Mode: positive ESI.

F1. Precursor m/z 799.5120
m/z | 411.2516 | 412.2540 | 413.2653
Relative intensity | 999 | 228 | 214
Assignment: Ion formula C48H72NaO8+; adduct and structure open. Class: Steroids and steroid derivatives. (p = 1.00). Observed at 348 s.
Assigned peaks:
- m/z 413.2653 C24H38NaO4+

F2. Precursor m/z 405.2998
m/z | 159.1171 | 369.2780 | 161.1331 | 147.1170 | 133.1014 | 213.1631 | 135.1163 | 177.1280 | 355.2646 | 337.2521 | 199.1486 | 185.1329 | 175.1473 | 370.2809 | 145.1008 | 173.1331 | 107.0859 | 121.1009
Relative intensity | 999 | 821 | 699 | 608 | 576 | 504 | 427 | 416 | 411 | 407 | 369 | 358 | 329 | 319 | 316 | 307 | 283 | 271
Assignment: Ion formula C25H41O4+; adduct and structure open. (p = 1.00). Observed at 351 s.
Assigned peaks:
- m/z 107.0859 C8H11+
- m/z 121.1009 C9H13+
- m/z 133.1014 C10H13+
- m/z 135.1163 C10H15+
- m/z 145.1008 C11H13+
- m/z 147.1170 C11H15+
- m/z 159.1171 C12H15+
- m/z 161.1331 C12H17+
- m/z 173.1331 C13H17+
- m/z 175.1473 C13H19+
- m/z 177.1280 C12H17O+
- m/z 185.1329 C14H17+
- m/z 199.1486 C15H19+
- m/z 213.1631 C16H21+
- m/z 337.2521 C24H33O+ (CH8O3 lost)
- m/z 355.2646 C24H35O2+ (CH6O2 lost)
- m/z 369.2780 C25H37O2+ (2 H2O lost)

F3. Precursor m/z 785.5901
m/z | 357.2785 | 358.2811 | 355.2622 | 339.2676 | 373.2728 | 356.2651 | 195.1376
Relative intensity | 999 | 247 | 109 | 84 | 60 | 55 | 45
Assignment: Ion formula C48H81O8+; adduct and structure open. Class: Steroids and steroid derivatives. (p = 1.00). Observed at 369 s.
Candidates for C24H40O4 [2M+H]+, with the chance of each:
- Deoxycholic acid, CC(CCC(=O)O)C1CCC2C3CCC4CC(O)CCC4(C)C3CC(O)C12C 0.30
- ChenoDeoxyCholic acid, CC(CCC(=O)O)C1CCC2C3C(O)CC4CC(O)CCC4(C)C3CCC12C 0.13
- Hyodeoxycholic acid, CC(CCC(=O)O)C1CCC2C3CC(O)C4CC(O)CCC4(C)C3CCC12C 0.05
- CC(CCC(=O)O)C1CCC2C3CCC4CC(O)CCC4(C)C3C(O)CC12C 0.04
- 1beta,3alpha-Dihydroxy-5beta-cholan-24-oic Acid, CC(CCC(=O)O)C1CCC2C3CCC4CC(O)CC(O)C4(C)C3CCC12C 0.03
- something else 0.45
Assigned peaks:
- m/z 195.1376 C12H19O2+
- m/z 339.2676 C24H35O+
- m/z 355.2622 C24H35O2+
- m/z 357.2785 C24H37O2+
- m/z 373.2728 C24H37O3+

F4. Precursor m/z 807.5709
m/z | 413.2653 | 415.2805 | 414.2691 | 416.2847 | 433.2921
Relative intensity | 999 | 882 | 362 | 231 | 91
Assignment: Ion formula C48H80NaO8+; adduct and structure open. Class: Steroids and steroid derivatives. (p = 1.00). Observed at 376 s.
Assigned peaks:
- m/z 413.2653 C24H38NaO4+
- m/z 415.2805 C24H40NaO4+

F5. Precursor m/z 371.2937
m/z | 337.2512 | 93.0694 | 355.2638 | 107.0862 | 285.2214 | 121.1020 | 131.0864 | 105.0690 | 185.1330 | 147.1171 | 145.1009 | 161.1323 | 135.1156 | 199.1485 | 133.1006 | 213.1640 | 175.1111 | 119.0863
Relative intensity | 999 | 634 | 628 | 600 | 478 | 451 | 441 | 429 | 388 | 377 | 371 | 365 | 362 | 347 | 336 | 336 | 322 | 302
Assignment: Ion formula C25H39O2+; adduct and structure open. (p = 0.98). Observed at 382 s.
Candidates, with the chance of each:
- BIDD:PXR0105, COC(=O)CCC(C)C1CCC2C3CCC4CC(=O)CCC4(C)C3CCC12C as [M+H-H2O]+ 0.06
- CC(CC(=O)OCCO)C1CCC2C3CCC4CC(O)CCC4(C)C3CCC12C as [M+H-2H2O]+ 0.04
- something else 0.90
Assigned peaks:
- m/z 93.0694 C7H9+
- m/z 105.0690 C8H9+
- m/z 107.0862 C8H11+
- m/z 119.0863 C9H11+
- m/z 121.1020 C9H13+
- m/z 131.0864 C10H11+
- m/z 133.1006 C10H13+
- m/z 145.1009 C11H13+
- m/z 147.1171 C11H15+
- m/z 161.1323 C12H17+
- m/z 175.1111 C12H15O+
- m/z 185.1330 C14H17+
- m/z 199.1485 C15H19+
- m/z 213.1640 C16H21+
- m/z 285.2214 C20H29O+ (C5H10O lost)
- m/z 337.2512 C24H33O+ (CH6O lost)
- m/z 355.2638 C24H35O2+ (CH4 lost)

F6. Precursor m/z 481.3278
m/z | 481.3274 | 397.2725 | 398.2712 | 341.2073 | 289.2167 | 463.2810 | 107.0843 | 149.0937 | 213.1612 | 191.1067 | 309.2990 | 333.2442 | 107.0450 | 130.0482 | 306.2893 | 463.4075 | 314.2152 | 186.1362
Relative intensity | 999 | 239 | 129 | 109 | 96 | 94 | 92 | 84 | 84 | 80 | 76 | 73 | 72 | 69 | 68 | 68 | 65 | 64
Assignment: Not annotated. Observed at 397 s.

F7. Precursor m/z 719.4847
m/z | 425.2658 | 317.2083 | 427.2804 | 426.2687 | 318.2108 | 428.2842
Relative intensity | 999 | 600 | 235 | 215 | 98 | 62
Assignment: Unknown. Observed at 406 s.

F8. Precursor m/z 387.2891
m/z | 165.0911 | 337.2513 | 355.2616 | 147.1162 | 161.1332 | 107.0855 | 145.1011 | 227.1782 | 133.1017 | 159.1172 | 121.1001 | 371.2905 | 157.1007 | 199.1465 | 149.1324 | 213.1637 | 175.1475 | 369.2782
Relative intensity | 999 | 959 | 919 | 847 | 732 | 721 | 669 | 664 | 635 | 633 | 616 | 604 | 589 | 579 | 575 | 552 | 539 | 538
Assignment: Ion formula C25H39O3+; adduct and structure open. Class: Steroids and steroid derivatives. (p = 1.00). Observed at 422 s.
Assigned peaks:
- m/z 107.0855 C8H11+
- m/z 121.1001 C9H13+
- m/z 133.1017 C10H13+
- m/z 145.1011 C11H13+
- m/z 147.1162 C11H15+
- m/z 149.1324 C11H17+
- m/z 157.1007 C12H13+
- m/z 159.1172 C12H15+
- m/z 161.1332 C12H17+
- m/z 165.0911 C10H13O2+
- m/z 175.1475 C13H19+
- m/z 213.1637 C16H21+
- m/z 227.1782 C17H23+
- m/z 337.2513 C24H33O+ (CH6O2 lost)
- m/z 355.2616 C24H35O2+ (CH4O lost)
- m/z 369.2782 C25H37O2+ (H2O lost)

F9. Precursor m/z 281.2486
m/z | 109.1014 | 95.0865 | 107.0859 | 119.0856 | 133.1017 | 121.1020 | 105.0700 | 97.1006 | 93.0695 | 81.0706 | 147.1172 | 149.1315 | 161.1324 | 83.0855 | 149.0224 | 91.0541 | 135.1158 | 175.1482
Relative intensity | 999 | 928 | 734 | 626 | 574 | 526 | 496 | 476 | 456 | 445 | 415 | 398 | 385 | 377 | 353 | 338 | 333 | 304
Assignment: Ion formula C18H33O2+; adduct and structure open. Class: Fatty Acyls. (p = 1.00). Observed at 484 s.
Assigned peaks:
- m/z 81.0706 C6H9+
- m/z 83.0855 C6H11+
- m/z 91.0541 C7H7+
- m/z 93.0695 C7H9+
- m/z 95.0865 C7H11+
- m/z 97.1006 C7H13+
- m/z 105.0700 C8H9+
- m/z 107.0859 C8H11+
- m/z 109.1014 C8H13+
- m/z 119.0856 C9H11+
- m/z 121.1020 C9H13+
- m/z 133.1017 C10H13+
- m/z 135.1158 C10H15+
- m/z 147.1172 C11H15+
- m/z 149.1315 C11H17+

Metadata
Source: Mus musculus
MS platform: maXis
Treatment: drinking water only (control)
Material: feces
Treatment stage: Post-treatment
Time: day after treatment: d15
Method: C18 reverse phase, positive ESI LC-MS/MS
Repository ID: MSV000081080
